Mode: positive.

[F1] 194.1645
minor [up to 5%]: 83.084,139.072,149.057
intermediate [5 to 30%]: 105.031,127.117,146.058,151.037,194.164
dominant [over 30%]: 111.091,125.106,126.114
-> Composition C11H20N3+; not identified further. Estimated probability 0.99. Retention 1.3 min.
Peaks:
  m/z 194.164 C11H20N3+ precursor
  m/z 125.106 C7H13N2+ (loss of C4H7N)
  m/z 111.091 C6H11N2+ (loss of C5H9N)
  m/z 83.084 C6H11+

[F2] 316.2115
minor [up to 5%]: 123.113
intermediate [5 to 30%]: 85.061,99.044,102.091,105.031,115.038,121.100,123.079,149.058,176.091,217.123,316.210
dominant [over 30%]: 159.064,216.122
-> Likely formula C16H29NO5 ([M+H]+, ion C16H30NO5+). Estimated probability 0.96. Retention 1.5 min.
Chance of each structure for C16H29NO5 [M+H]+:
  COC(=O)CCC(=O)OCCN1C(C)(C)CC(O)CC1(C)C: 63%
  C=C(CC(=O)OC)OOCCN1C(C)(C)CC(O)CC1(C)C: 6%
  COC(=O)CCC(=O)OCCN1C(C)(C)CCC(O)C1(C)C: 3%
  other: 28%
Peaks:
  m/z 316.210 C16H30NO5+ precursor
  m/z 216.122 C10H18NO4+
  m/z 176.091 C7H14NO4+
  m/z 159.064 C7H11O4+
  m/z 149.058 C9H9O2+
  m/z 123.079 C8H11O+
  m/z 121.100 C9H13+
  m/z 115.038 C5H7O3+
  m/z 102.091 C5H12NO+
  m/z 99.044 C5H7O2+

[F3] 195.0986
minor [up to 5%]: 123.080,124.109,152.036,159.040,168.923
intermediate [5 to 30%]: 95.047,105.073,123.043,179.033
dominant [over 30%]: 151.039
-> No annotation. Retention 1.7 min.

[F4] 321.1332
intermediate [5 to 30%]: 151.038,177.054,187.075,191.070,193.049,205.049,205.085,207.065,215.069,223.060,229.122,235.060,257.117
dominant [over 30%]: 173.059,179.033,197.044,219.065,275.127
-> Likely formula C17H20O6 ([M+H]+, ion C17H21O6+). Estimated probability 0.84. Retention 3.8 min.
Peaks:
  m/z 275.127 C16H19O4+ (loss of CH2O2)
  m/z 257.117 C16H17O3+ (loss of CH2O2 + H2O)
  m/z 235.060 C12H11O5+ (loss of C5H10O)
  m/z 229.122 C15H17O2+ (loss of C2H4O4)
  m/z 223.060 C11H11O5+ (loss of C6H10O)
  m/z 219.065 C12H11O4+
  m/z 215.069 C13H11O3+
  m/z 207.065 C11H11O4+
  m/z 205.085 C12H13O3+
  m/z 205.049 C11H9O4+
  m/z 197.044 C9H9O5+
  m/z 193.049 C10H9O4+
  m/z 191.070 C11H11O3+
  m/z 187.075 C12H11O2+
  m/z 179.033 C9H7O4+
  m/z 177.054 C10H9O3+
  m/z 173.059 C11H9O2+
  m/z 151.038 C8H7O3+

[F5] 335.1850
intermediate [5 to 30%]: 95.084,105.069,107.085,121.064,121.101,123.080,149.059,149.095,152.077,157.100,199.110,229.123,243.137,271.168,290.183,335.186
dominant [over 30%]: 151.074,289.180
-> Composition C19H27O5+; not identified further. Estimated probability 0.99. Retention 3.6 min.
Peaks:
  m/z 335.186 C19H27O5+ precursor
  m/z 289.180 C18H25O3+ (loss of CH2O2)
  m/z 271.168 C18H23O2+ (loss of CH2O2 + H2O)
  m/z 243.137 C16H19O2+ (loss of C3H8O3)
  m/z 229.123 C15H17O2+
  m/z 199.110 C14H15O+
  m/z 157.100 C12H13+
  m/z 151.074 C9H11O2+
  m/z 149.095 C10H13O+
  m/z 149.059 C9H9O2+
  m/z 123.080 C8H11O+
  m/z 121.101 C9H13+
  m/z 121.064 C8H9O+
  m/z 107.085 C8H11+
  m/z 105.069 C8H9+
  m/z 95.084 C7H11+

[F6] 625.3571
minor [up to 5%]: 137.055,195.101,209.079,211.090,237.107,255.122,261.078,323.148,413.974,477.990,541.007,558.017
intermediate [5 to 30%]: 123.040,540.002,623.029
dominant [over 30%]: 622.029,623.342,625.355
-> Unassigned. Retention 4.1 min.

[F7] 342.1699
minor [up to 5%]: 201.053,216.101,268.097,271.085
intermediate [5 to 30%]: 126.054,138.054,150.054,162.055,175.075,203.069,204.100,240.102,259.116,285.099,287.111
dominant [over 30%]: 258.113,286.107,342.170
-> Composition C20H24NO4+; not identified further. Estimated probability 1.00. Retention 3.7 min.
Peaks:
  m/z 342.170 C20H24NO4+ precursor
  m/z 286.107 C16H16NO4+ (loss of C4H8)
  m/z 285.099 C16H15NO4+•
  m/z 240.102 C15H14NO2+
  m/z 216.101 C13H14NO2+
  m/z 204.100 C12H14NO2+
  m/z 203.069 C12H11O3+
  m/z 201.053 C12H9O3+
  m/z 175.075 C11H11O2+
  m/z 150.054 C8H8NO2+
  m/z 138.054 C7H8NO2+
  m/z 126.054 C6H8NO2+

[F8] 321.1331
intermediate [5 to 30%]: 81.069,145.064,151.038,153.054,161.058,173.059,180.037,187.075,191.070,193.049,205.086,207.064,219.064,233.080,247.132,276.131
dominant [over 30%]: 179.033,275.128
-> Likely formula C17H20O6 ([M+H]+, ion C17H21O6+). Estimated probability 0.84. Retention 3.7 min.
Peaks:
  m/z 275.128 C16H19O4+ (loss of CH2O2)
  m/z 247.132 C15H19O3+ (loss of C2H2O3)
  m/z 233.080 C13H13O4+ (loss of C4H8O2)
  m/z 219.064 C12H11O4+
  m/z 207.064 C11H11O4+
  m/z 205.086 C12H13O3+
  m/z 193.049 C10H9O4+
  m/z 191.070 C11H11O3+
  m/z 187.075 C12H11O2+
  m/z 179.033 C9H7O4+
  m/z 173.059 C11H9O2+
  m/z 161.058 C10H9O2+
  m/z 153.054 C8H9O3+
  m/z 151.038 C8H7O3+
  m/z 145.064 C10H9O+
  m/z 81.069 C6H9+

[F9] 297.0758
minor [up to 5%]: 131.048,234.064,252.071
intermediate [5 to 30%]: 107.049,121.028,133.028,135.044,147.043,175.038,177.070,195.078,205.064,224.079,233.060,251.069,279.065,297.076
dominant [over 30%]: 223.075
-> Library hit: O=C1OC(=Cc2ccc(O)cc2)C(=O)C1c1ccc(O)cc1; C17H12O5; [M+H]+. Retention 3.5 min.
Peaks:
  m/z 297.076 C17H13O5+ precursor
  m/z 279.065 C17H11O4+ (loss of H2O)
  m/z 251.069 C16H11O3+ (loss of CH2O2)
  m/z 233.060 C16H9O2+ (loss of CH2O2 + H2O)
  m/z 223.075 C15H11O2+ (loss of C2H2O3)
  m/z 205.064 C15H9O+ (loss of C2H4O4)
  m/z 195.078 C14H11O+
  m/z 177.070 C14H9+
  m/z 175.038 C10H7O3+
  m/z 147.043 C9H7O2+ coumaroyl acylium
  m/z 135.044 C8H7O2+
  m/z 133.028 C8H5O2+
  m/z 131.048 C9H7O+
  m/z 121.028 C7H5O2+
  m/z 107.049 C7H7O+

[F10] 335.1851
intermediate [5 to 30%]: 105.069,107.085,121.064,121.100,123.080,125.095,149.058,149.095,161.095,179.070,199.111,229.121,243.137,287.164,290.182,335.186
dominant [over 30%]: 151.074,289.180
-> Likely formula C19H26O5 ([M+H]+, ion C19H27O5+). Estimated probability 0.86. Retention 3.5 min.
Peaks:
  m/z 335.186 C19H27O5+ precursor
  m/z 289.180 C18H25O3+ (loss of CH2O2)
  m/z 287.164 C18H23O3+ (loss of CH4O2)
  m/z 243.137 C16H19O2+ (loss of C3H8O3)
  m/z 229.121 C15H17O2+
  m/z 199.111 C14H15O+
  m/z 179.070 C10H11O3+
  m/z 161.095 C11H13O+
  m/z 151.074 C9H11O2+
  m/z 149.095 C10H13O+
  m/z 149.058 C9H9O2+
  m/z 125.095 C8H13O+
  m/z 123.080 C8H11O+
  m/z 121.100 C9H13+
  m/z 121.064 C8H9O+
  m/z 107.085 C8H11+
  m/z 105.069 C8H9+

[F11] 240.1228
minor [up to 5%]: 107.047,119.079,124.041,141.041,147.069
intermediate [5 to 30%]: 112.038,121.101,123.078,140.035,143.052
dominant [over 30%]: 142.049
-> [M+H]+ of Dihydroisoflavipucine (C12H17NO4); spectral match. Cc1cc2c(c(=O)[nH]1)OC(C(O)CC(C)C)O2. (Pyridines and derivatives). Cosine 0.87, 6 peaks. Retention 3.3 min.
Peaks:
  m/z 142.049 C6H8NO3+ (loss of C6H10O)
  m/z 112.038 C5H6NO2+

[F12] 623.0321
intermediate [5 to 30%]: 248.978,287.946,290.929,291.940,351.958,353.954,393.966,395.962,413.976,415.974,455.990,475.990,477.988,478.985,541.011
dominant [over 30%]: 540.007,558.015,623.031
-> Not annotated. Retention 2.3 min.

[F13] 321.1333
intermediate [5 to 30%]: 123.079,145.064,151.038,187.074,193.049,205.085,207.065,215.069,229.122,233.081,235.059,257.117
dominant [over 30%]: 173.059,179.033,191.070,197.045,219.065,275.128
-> Likely formula C17H20O6 ([M+H]+, ion C17H21O6+). Estimated probability 0.84. Retention 3.8 min.
Peaks:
  m/z 275.128 C16H19O4+ (loss of CH2O2)
  m/z 257.117 C16H17O3+ (loss of CH2O2 + H2O)
  m/z 235.059 C12H11O5+ (loss of C5H10O)
  m/z 229.122 C15H17O2+ (loss of C2H4O4)
  m/z 219.065 C12H11O4+
  m/z 215.069 C13H11O3+
  m/z 207.065 C11H11O4+
  m/z 205.085 C12H13O3+
  m/z 193.049 C10H9O4+
  m/z 191.070 C11H11O3+
  m/z 187.074 C12H11O2+
  m/z 179.033 C9H7O4+
  m/z 173.059 C11H9O2+
  m/z 151.038 C8H7O3+
  m/z 145.064 C10H9O+
  m/z 123.079 C8H11O+

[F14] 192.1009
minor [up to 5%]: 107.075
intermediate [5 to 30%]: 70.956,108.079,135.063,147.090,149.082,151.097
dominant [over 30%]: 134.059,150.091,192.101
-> Composition C11H14NO2+; not identified further. Likely class: Pyridines and derivatives. Estimated probability 1.00. Retention 2.4 min.
Peaks:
  m/z 192.101 C11H14NO2+ precursor
  m/z 150.091 C9H12NO+ (loss of C2H2O)
  m/z 149.082 C9H11NO+•
  m/z 134.059 C8H8NO+ (loss of C3H6O)
  m/z 108.079 C7H10N+ (loss of C4H4O2)

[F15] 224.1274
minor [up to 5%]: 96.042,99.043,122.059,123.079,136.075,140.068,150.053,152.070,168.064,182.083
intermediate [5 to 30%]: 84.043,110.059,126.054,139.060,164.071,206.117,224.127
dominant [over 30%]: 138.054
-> Composition C12H18NO3+; not identified further. Estimated probability 1.00. Retention 2.8 min.
Peaks:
  m/z 224.127 C12H18NO3+ precursor
  m/z 206.117 C12H16NO2+ (loss of H2O)
  m/z 168.064 C8H10NO3+ (loss of C4H8)
  m/z 150.053 C8H8NO2+ (loss of C4H10O)
  m/z 138.054 C7H8NO2+ (loss of C5H10O)
  m/z 126.054 C6H8NO2+ (loss of C6H10O)
  m/z 110.059 C6H8NO+
  m/z 84.043 C4H6NO+

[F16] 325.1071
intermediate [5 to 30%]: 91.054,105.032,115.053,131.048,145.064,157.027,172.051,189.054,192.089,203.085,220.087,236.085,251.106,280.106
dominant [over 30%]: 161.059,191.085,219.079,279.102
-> Composition C19H17O5+; not identified further. Estimated probability 1.00. Retention 4.0 min.
Peaks:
  m/z 279.102 C18H15O3+ (loss of CH2O2)
  m/z 251.106 C17H15O2+ (loss of C2H2O3)
  m/z 220.087 C16H12O+•
  m/z 219.079 C16H11O+
  m/z 203.085 C16H11+
  m/z 191.085 C15H11+
  m/z 189.054 C11H9O3+
  m/z 172.051 C11H8O2+•
  m/z 161.059 C10H9O2+
  m/z 145.064 C10H9O+
  m/z 131.048 C9H7O+
  m/z 115.053 C9H7+
  m/z 105.032 C7H5O+
  m/z 91.054 C7H7+

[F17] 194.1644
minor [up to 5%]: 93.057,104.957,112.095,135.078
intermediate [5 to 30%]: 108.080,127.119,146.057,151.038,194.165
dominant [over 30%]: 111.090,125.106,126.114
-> Composition C11H20N3+; not identified further. Estimated probability 0.99. Retention 1.4 min.
Peaks:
  m/z 194.165 C11H20N3+ precursor
  m/z 125.106 C7H13N2+ (loss of C4H7N)
  m/z 111.090 C6H11N2+ (loss of C5H9N)
  m/z 108.080 C7H10N+ (loss of C4H10N2)

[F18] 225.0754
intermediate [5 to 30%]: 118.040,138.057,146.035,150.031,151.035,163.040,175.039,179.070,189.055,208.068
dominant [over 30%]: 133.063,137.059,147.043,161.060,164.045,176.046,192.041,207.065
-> Likely formula C11H12O5 ([M+H]+, ion C11H13O5+). Estimated probability 0.97. Retention 2.7 min.
Chance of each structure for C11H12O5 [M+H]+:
  COc1c(O)cc2c(c1O)C(=O)OC(C)C2: 10%
  COc1cc(O)cc2c1C(=O)CC(O)C2O (in silico): 10%
  other: 80%
Peaks:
  m/z 207.065 C11H11O4+ (loss of H2O)
  m/z 192.041 C10H8O4+•
  m/z 189.055 C11H9O3+ (loss of 2 H2O)
  m/z 179.070 C10H11O3+ (loss of CH2O2)
  m/z 176.046 C10H8O3+•
  m/z 175.039 C10H7O3+ (loss of CH6O2)
  m/z 164.045 C9H8O3+•
  m/z 161.060 C10H9O2+ (loss of CH2O2 + H2O)
  m/z 150.031 C8H6O3+•
  m/z 147.043 C9H7O2+ (loss of C2H6O3)
  m/z 146.035 C9H6O2+•
  m/z 137.059 C8H9O2+ (loss of C3H4O3)
  m/z 133.063 C9H9O+ (loss of C2H4O4)
  m/z 118.040 C8H6O+•

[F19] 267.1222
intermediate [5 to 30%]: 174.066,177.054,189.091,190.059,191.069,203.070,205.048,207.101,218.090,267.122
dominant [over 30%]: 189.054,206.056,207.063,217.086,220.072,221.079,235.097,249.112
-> Composition C14H19O5+; not identified further. Estimated probability 1.00. Retention 4.0 min.
Peaks:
  m/z 267.122 C14H19O5+ precursor
  m/z 249.112 C14H17O4+ (loss of H2O)
  m/z 235.097 C13H15O4+ (loss of CH4O)
  m/z 221.079 C12H13O4+ (loss of C2H6O)
  m/z 220.072 C12H12O4+•
  m/z 217.086 C13H13O3+ (loss of CH6O2)
  m/z 207.101 C12H15O3+ (loss of C2H4O2)
  m/z 207.063 C11H11O4+ (loss of C3H8O)
  m/z 206.056 C11H10O4+•
  m/z 205.048 C11H9O4+ (loss of C3H10O)
  m/z 203.070 C12H11O3+ (loss of C2H8O2)
  m/z 191.069 C11H11O3+ (loss of C3H8O2)
  m/z 189.091 C12H13O2+ (loss of C2H6O3)
  m/z 189.054 C11H9O3+ (loss of C3H10O2)
  m/z 177.054 C10H9O3+ (loss of C4H10O2)
  m/z 174.066 C11H10O2+•

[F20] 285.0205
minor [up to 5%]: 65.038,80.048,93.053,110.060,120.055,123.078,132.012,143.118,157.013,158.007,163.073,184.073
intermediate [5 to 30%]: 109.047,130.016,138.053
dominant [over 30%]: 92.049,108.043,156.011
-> [M+H]+ of Sulfachloropyridazine (C10H9ClN4O2S); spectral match. Nc1ccc(S(=O)(=O)Nc2ccc(Cl)nn2)cc1. Class: Benzene and substituted derivatives. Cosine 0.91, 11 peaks. Retention 2.8 min.
Peaks:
  m/z 156.011 C6H6NO2S+
  m/z 130.016 C4H5ClN3+
  m/z 120.055 C6H6N3+
  m/z 110.060 C6H8NO+
  m/z 108.043 C6H6NO+
  m/z 92.049 C6H6N+
  m/z 80.048 C5H6N+
  m/z 65.038 C5H5+

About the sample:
Species: Atrocalyx asturiensis
Mass spectrometer: impact HD
Preparation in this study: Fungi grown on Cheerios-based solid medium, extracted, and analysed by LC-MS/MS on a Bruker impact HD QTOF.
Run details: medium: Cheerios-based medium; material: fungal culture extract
Project: Metabolomic fungi samples grown on a Cheerios-based medium UPDATED
MassIVE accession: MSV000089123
